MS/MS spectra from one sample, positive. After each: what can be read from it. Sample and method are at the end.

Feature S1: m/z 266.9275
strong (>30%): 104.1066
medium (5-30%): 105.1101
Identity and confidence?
Not annotated. Retention 0.6 min.

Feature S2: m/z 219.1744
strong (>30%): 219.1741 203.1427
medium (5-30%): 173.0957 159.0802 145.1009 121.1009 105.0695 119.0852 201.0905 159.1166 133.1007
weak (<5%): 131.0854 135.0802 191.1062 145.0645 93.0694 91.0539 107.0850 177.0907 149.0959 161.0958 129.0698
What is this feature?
Ion formula C15H23O+; adduct and structure open. Retention 0.2 min.
Peak formulas, by exact mass: 91.0539: C7H7+; 93.0694: C7H9+; 105.0695: C8H9+; 107.0850: C8H11+; 119.0852: C9H11+; 121.1009: C9H13+ (C6H10O lost); 131.0854: C10H11+ (C5H12O lost); 133.1007: C10H13+ (C5H10O lost); 135.0802: C9H11O+ (C6H12 lost); 145.1009: C11H13+ (C4H10O lost); 149.0959: C10H13O+ (C5H10 lost); 159.1166: C12H15+ (C3H8O lost); 161.0958: C11H13O+ (C4H10 lost); 203.1427: C14H19O+ (CH4 lost); 219.1741: C15H23O+ precursor

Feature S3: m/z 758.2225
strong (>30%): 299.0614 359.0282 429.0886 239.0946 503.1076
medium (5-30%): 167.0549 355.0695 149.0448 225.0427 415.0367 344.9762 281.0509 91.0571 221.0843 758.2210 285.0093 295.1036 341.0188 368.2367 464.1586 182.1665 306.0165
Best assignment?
No annotation. Retention 0.3 min.

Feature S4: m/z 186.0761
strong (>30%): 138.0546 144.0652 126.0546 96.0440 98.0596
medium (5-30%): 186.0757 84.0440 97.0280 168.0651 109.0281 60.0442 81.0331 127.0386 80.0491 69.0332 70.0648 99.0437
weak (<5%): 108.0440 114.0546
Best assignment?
Ion formula C8H12NO4+; adduct and structure open. Likely class: Organooxygen compounds. May be an in-source fragment. Retention 0.7 min.
Peak formulas, by exact mass: 60.0442: C2H6NO+; 69.0332: C4H5O+; 70.0648: C4H8N+; 80.0491: C5H6N+; 81.0331: C5H5O+; 84.0440: C4H6NO+; 96.0440: C5H6NO+ (C3H6O3 lost); 97.0280: C5H5O2+ (C3H7NO2 lost); 98.0596: C5H8NO+ (C3H4O3 lost); 99.0437: C5H7O2+ (C3H5NO2 lost); 108.0440: C6H6NO+ (C2H6O3 lost); 109.0281: C6H5O2+ (C2H7NO2 lost); 114.0546: C5H8NO2+ (C3H4O2 lost); 126.0546: C6H8NO2+ (C2H4O2 lost); 127.0386: C6H7O3+ (C2H5NO lost); 138.0546: C7H8NO2+ (CH4O2 lost); 144.0652: C6H10NO3+ (C2H2O lost); 168.0651: C8H10NO3+ (H2O lost); 186.0757: C8H12NO4+ precursor

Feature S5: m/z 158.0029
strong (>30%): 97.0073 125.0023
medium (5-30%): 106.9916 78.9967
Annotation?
No annotation. Retention 0.5 min.

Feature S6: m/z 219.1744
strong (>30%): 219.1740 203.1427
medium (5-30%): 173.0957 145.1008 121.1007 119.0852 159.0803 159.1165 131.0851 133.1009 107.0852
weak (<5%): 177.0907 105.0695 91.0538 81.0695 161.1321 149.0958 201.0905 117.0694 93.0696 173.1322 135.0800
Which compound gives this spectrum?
Ion formula C15H23O+; adduct and structure open. Retention 0.3 min.
Peak formulas, by exact mass: 81.0695: C6H9+; 91.0538: C7H7+; 93.0696: C7H9+; 105.0695: C8H9+; 107.0852: C8H11+; 117.0694: C9H9+; 119.0852: C9H11+; 121.1007: C9H13+ (C6H10O lost); 131.0851: C10H11+ (C5H12O lost); 133.1009: C10H13+ (C5H10O lost); 135.0800: C9H11O+ (C6H12 lost); 145.1008: C11H13+ (C4H10O lost); 149.0958: C10H13O+ (C5H10 lost); 159.1165: C12H15+ (C3H8O lost); 161.1321: C12H17+ (C3H6O lost); 173.1322: C13H17+ (C2H6O lost); 203.1427: C14H19O+ (CH4 lost); 219.1740: C15H23O+ precursor

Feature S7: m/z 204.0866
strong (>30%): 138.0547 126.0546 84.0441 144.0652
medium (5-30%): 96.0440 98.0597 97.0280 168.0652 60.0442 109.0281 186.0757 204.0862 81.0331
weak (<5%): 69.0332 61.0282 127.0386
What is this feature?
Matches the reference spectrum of N-acetylglucosamine. Formula C8H15NO6, ion [M+H-H2O]+, structure CC(O)=NC1C(O)OC(CO)C(O)C1O. Could also be N-Acetyl-D-Mannosamine (CC(=O)NC(C=O)C(O)C(O)C(O)CO). (Organic oxygen compounds > Organooxygen compounds). Retention 0.7 min.
Peak formulas, by exact mass: 60.0442: C2H6NO+; 61.0282: C2H5O2+; 69.0332: C4H5O+; 81.0331: C5H5O+; 84.0441: C4H6NO+; 96.0440: C5H6NO+; 97.0280: C5H5O2+; 98.0597: C5H8NO+; 109.0281: C6H5O2+ (C2H9NO3 lost); 126.0546: C6H8NO2+ (C2H6O3 lost); 127.0386: C6H7O3+ (C2H7NO2 lost); 138.0547: C7H8NO2+ (CH6O3 lost); 144.0652: C6H10NO3+ (C2H4O2 lost); 168.0652: C8H10NO3+ (2 H2O lost); 186.0757: C8H12NO4+ (H2O lost); 204.0862: C8H14NO5+ precursor

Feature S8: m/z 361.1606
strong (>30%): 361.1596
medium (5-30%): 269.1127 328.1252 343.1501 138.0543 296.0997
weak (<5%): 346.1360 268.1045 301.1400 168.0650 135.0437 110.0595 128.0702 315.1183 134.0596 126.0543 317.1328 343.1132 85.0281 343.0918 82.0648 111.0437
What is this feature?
Tentative composition C15H25N2O8+. Retention 0.8 min.
Peak formulas, by exact mass: 82.0648: C5H8N+; 85.0281: C4H5O2+; 110.0595: C6H8NO+; 111.0437: C6H7O2+; 126.0543: C6H8NO2+; 128.0702: C6H10NO2+; 134.0596: C8H8NO+; 135.0437: C8H7O2+; 138.0543: C7H8NO2+; 168.0650: C8H10NO3+; 268.1045: C12H16N2O5+•; 269.1127: C12H17N2O5+ (C3H8O3 lost); 296.0997: C13H16N2O6+•; 315.1183: C13H19N2O7+ (C2H6O lost); 317.1328: C13H21N2O7+ (C2H4O lost); 328.1252: C14H20N2O7+•; 343.1501: C15H23N2O7+ (H2O lost); 346.1360: C14H22N2O8+•; 361.1596: C15H25N2O8+ precursor

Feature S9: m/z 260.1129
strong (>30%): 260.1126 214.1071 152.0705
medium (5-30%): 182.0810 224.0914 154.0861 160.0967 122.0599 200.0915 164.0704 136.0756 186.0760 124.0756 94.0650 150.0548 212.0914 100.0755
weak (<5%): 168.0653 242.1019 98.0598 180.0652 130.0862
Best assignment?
Ion formula C11H18NO6+; adduct and structure open. Likely class: Carboxylic acids and derivatives. Retention 0.7 min.
Peak formulas, by exact mass: 94.0650: C6H8N+; 98.0598: C5H8NO+; 100.0755: C5H10NO+; 122.0599: C7H8NO+; 124.0756: C7H10NO+; 130.0862: C6H12NO2+; 136.0756: C8H10NO+; 150.0548: C8H8NO2+; 152.0705: C8H10NO2+; 154.0861: C8H12NO2+; 160.0967: C7H14NO3+; 164.0704: C9H10NO2+ (C2H8O4 lost); 168.0653: C8H10NO3+ (C3H8O3 lost); 180.0652: C9H10NO3+ (C2H8O3 lost); 182.0810: C9H12NO3+ (C2H6O3 lost); 186.0760: C8H12NO4+ (C3H6O2 lost); 200.0915: C9H14NO4+ (C2H4O2 lost); 212.0914: C10H14NO4+ (CH4O2 lost); 214.1071: C10H16NO4+ (CH2O2 lost); 224.0914: C11H14NO4+ (2 H2O lost); 242.1019: C11H16NO5+ (H2O lost); 260.1126: C11H18NO6+ precursor

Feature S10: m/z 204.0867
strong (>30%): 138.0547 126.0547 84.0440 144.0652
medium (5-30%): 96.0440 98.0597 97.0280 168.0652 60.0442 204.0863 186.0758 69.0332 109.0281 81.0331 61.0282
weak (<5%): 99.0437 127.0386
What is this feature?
Ion formula C8H14NO5+; adduct and structure open. Likely class: Organooxygen compounds. May be an in-source fragment. Retention 0.8 min.
Peak formulas, by exact mass: 60.0442: C2H6NO+; 61.0282: C2H5O2+; 69.0332: C4H5O+; 81.0331: C5H5O+; 84.0440: C4H6NO+; 96.0440: C5H6NO+; 97.0280: C5H5O2+; 98.0597: C5H8NO+; 99.0437: C5H7O2+; 109.0281: C6H5O2+ (C2H9NO3 lost); 126.0547: C6H8NO2+ (C2H6O3 lost); 127.0386: C6H7O3+ (C2H7NO2 lost); 138.0547: C7H8NO2+ (CH6O3 lost); 144.0652: C6H10NO3+ (C2H4O2 lost); 168.0652: C8H10NO3+ (2 H2O lost); 186.0758: C8H12NO4+ (H2O lost); 204.0863: C8H14NO5+ precursor

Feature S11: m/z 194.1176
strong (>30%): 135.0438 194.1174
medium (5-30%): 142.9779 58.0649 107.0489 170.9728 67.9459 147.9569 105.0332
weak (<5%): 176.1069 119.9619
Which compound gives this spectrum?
C11H16NO2+; most likely C11H15NO2 as [M+H]+. No structure assigned. Retention 0.4 min.
Peak formulas, by exact mass: 58.0649: C3H8N+; 105.0332: C7H5O+ (C4H11NO lost); 107.0489: C7H7O+ (C4H9NO lost); 135.0438: C8H7O2+ (C3H9N lost); 176.1069: C11H14NO+ (H2O lost); 194.1174: C11H16NO2+ precursor

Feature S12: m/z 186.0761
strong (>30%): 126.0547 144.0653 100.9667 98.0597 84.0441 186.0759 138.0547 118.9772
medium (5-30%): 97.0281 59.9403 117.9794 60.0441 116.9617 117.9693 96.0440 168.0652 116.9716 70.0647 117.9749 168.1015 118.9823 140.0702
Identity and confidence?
Ion formula C8H12NO4+; adduct and structure open. Retention 0.3 min.
Peak formulas, by exact mass: 60.0441: C2H6NO+; 70.0647: C4H8N+; 84.0441: C4H6NO+; 96.0440: C5H6NO+ (C3H6O3 lost); 97.0281: C5H5O2+ (C3H7NO2 lost); 98.0597: C5H8NO+ (C3H4O3 lost); 126.0547: C6H8NO2+ (C2H4O2 lost); 138.0547: C7H8NO2+ (CH4O2 lost); 140.0702: C7H10NO2+ (CH2O2 lost); 144.0653: C6H10NO3+ (C2H2O lost); 168.0652: C8H10NO3+ (H2O lost); 186.0759: C8H12NO4+ precursor

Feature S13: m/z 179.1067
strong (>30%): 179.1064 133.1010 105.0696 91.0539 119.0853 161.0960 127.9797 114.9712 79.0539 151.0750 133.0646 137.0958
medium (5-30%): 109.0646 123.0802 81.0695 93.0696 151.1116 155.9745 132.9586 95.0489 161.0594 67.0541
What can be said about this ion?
Ion formula C11H15O2+; adduct and structure open. Retention 0.4 min.
Peak formulas, by exact mass: 67.0541: C5H7+; 79.0539: C6H7+; 81.0695: C6H9+ (C5H6O2 lost); 91.0539: C7H7+ (C4H8O2 lost); 93.0696: C7H9+ (C4H6O2 lost); 95.0489: C6H7O+ (C5H8O lost); 105.0696: C8H9+ (C3H6O2 lost); 109.0646: C7H9O+ (C4H6O lost); 119.0853: C9H11+ (C2H4O2 lost); 123.0802: C8H11O+ (C3H4O lost); 133.0646: C9H9O+ (C2H6O lost); 133.1010: C10H13+ (CH2O2 lost); 137.0958: C9H13O+ (C2H2O lost); 151.0750: C9H11O2+ (C2H4 lost); 151.1116: C10H15O+ (CO lost); 161.0960: C11H13O+ (H2O lost); 179.1064: C11H15O2+ precursor

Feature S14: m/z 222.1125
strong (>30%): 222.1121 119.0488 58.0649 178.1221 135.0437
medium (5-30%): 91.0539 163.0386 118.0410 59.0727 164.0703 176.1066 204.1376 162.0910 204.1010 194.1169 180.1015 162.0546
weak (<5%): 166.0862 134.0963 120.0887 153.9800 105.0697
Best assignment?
Ion formula C12H16NO3+; adduct and structure open. Retention 0.3 min.
Peak formulas, by exact mass: 58.0649: C3H8N+; 91.0539: C7H7+; 105.0697: C8H9+; 118.0410: C8H6O+•; 119.0488: C8H7O+; 134.0963: C9H12N+ (C3H4O3 lost); 135.0437: C8H7O2+ (C4H9NO lost); 162.0546: C9H8NO2+ (C3H8O lost); 162.0910: C10H12NO+ (C2H4O2 lost); 163.0386: C9H7O3+ (C3H9N lost); 164.0703: C9H10NO2+ (C3H6O lost); 166.0862: C9H12NO2+ (C3H4O lost); 176.1066: C11H14NO+ (CH2O2 lost); 178.1221: C11H16NO+ (CO2 lost); 180.1015: C10H14NO2+ (C2H2O lost); 194.1169: C11H16NO2+ (CO lost); 204.1010: C12H14NO2+ (H2O lost); 222.1121: C12H16NO3+ precursor

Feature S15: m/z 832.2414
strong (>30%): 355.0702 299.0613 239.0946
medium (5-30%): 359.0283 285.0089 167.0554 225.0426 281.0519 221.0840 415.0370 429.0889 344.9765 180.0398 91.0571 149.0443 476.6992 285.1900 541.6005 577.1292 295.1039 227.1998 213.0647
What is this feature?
No confident match or formula. Retention 0.4 min.

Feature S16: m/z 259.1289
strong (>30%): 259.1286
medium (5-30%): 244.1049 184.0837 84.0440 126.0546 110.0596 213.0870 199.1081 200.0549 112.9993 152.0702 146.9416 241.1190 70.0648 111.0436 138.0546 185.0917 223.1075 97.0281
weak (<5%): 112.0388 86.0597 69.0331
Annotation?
C11H19N2O5+; most likely C11H18N2O5 as [M+H]+. No structure assigned. Retention 0.8 min.
Peak formulas, by exact mass: 69.0331: C4H5O+; 70.0648: C4H8N+; 84.0440: C4H6NO+; 86.0597: C4H8NO+; 97.0281: C5H5O2+; 110.0596: C6H8NO+; 111.0436: C6H7O2+; 112.0388: C5H6NO2+; 126.0546: C6H8NO2+; 138.0546: C7H8NO2+; 152.0702: C8H10NO2+; 184.0837: C8H12N2O3+•; 185.0917: C8H13N2O3+ (C3H6O2 lost); 199.1081: C9H15N2O3+ (C2H4O2 lost); 200.0549: C8H10NO5+ (C3H9N lost); 213.0870: C9H13N2O4+ (C2H6O lost); 223.1075: C11H15N2O3+ (2 H2O lost); 244.1049: C10H16N2O5+•; 259.1286: C11H19N2O5+ precursor

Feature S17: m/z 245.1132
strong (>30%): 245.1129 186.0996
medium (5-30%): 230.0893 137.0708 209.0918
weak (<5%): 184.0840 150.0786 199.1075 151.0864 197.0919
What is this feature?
Ion formula C10H17N2O5+; adduct and structure open. Likely class: Carboxylic acids and derivatives. Retention 0.6 min.
Peak formulas, by exact mass: 137.0708: C7H9N2O+; 151.0864: C8H11N2O+ (C2H6O4 lost); 184.0840: C8H12N2O3+•; 197.0919: C9H13N2O3+ (CH4O2 lost); 199.1075: C9H15N2O3+ (CH2O2 lost); 209.0918: C10H13N2O3+ (2 H2O lost); 230.0893: C9H14N2O5+•; 245.1129: C10H17N2O5+ precursor

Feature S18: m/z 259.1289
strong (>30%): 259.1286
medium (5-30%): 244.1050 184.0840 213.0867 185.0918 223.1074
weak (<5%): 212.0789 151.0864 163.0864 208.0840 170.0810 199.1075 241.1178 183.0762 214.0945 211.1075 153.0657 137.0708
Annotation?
C11H19N2O5+; most likely C11H18N2O5 as [M+H]+. No structure assigned. Retention 0.7 min.
Peak formulas, by exact mass: 137.0708: C7H9N2O+; 151.0864: C8H11N2O+; 153.0657: C7H9N2O2+; 163.0864: C9H11N2O+ (C2H8O4 lost); 170.0810: C8H12NO3+ (C3H7NO2 lost); 183.0762: C8H11N2O3+ (C3H8O2 lost); 184.0840: C8H12N2O3+•; 185.0918: C8H13N2O3+ (C3H6O2 lost); 199.1075: C9H15N2O3+ (C2H4O2 lost); 211.1075: C10H15N2O3+ (CH4O2 lost); 212.0789: C9H12N2O4+•; 213.0867: C9H13N2O4+ (C2H6O lost); 223.1074: C11H15N2O3+ (2 H2O lost); 241.1178: C11H17N2O4+ (H2O lost); 244.1050: C10H16N2O5+•; 259.1286: C11H19N2O5+ precursor
Possible structures for C11H18N2O5 [M+H]+ (probability): aplysiapalythine C, CN=C1CC(O)(CO)CC(NCC(=O)O)=C1OC 0.29; COC1=C(NC=C(O)CO)CC(O)(CO)CC1=N (in silico) 0.06; not listed 0.65

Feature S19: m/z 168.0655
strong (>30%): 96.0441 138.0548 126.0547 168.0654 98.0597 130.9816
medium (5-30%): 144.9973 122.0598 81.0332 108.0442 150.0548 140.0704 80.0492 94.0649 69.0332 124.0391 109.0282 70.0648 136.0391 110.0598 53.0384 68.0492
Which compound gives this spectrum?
Ion formula C8H10NO3+; adduct and structure open. May be an in-source fragment. Retention 0.8 min.
Peak formulas, by exact mass: 53.0384: C4H5+; 68.0492: C4H6N+; 69.0332: C4H5O+ (C4H5NO2 lost); 70.0648: C4H8N+ (C4H2O3 lost); 80.0492: C5H6N+ (C3H4O3 lost); 81.0332: C5H5O+ (C3H5NO2 lost); 94.0649: C6H8N+ (C2H2O3 lost); 96.0441: C5H6NO+ (C3H4O2 lost); 98.0597: C5H8NO+ (C3H2O2 lost); 108.0442: C6H6NO+ (C2H4O2 lost); 109.0282: C6H5O2+ (C2H5NO lost); 110.0598: C6H8NO+ (C2H2O2 lost); 122.0598: C7H8NO+ (CH2O2 lost); 124.0391: C6H6NO2+ (C2H4O lost); 126.0547: C6H8NO2+ (C2H2O lost); 136.0391: C7H6NO2+ (CH4O lost); 138.0548: C7H8NO2+ (CH2O lost); 140.0704: C7H10NO2+ (CO lost); 150.0548: C8H8NO2+ (H2O lost); 168.0654: C8H10NO3+ precursor

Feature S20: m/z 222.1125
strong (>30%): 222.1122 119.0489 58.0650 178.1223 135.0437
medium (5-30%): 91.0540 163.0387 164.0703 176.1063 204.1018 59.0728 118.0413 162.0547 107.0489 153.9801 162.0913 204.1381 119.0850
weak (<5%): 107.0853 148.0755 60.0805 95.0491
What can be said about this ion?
Ion formula C12H16NO3+; adduct and structure open. Retention 0.4 min.
Peak formulas, by exact mass: 58.0650: C3H8N+; 60.0805: C3H10N+; 91.0540: C7H7+; 95.0491: C6H7O+; 107.0489: C7H7O+; 107.0853: C8H11+; 118.0413: C8H6O+•; 119.0489: C8H7O+; 119.0850: C9H11+; 135.0437: C8H7O2+ (C4H9NO lost); 148.0755: C9H10NO+ (C3H6O2 lost); 162.0547: C9H8NO2+ (C3H8O lost); 162.0913: C10H12NO+ (C2H4O2 lost); 163.0387: C9H7O3+ (C3H9N lost); 164.0703: C9H10NO2+ (C3H6O lost); 176.1063: C11H14NO+ (CH2O2 lost); 178.1223: C11H16NO+ (CO2 lost); 204.1018: C12H14NO2+ (H2O lost); 222.1122: C12H16NO3+ precursor

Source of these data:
Instrument: Orbitrap Fusion Lumos
Study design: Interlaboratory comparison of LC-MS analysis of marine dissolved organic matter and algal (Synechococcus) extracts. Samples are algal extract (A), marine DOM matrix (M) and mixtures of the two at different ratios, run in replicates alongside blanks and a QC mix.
Material: marine dissolved organic matter
Method: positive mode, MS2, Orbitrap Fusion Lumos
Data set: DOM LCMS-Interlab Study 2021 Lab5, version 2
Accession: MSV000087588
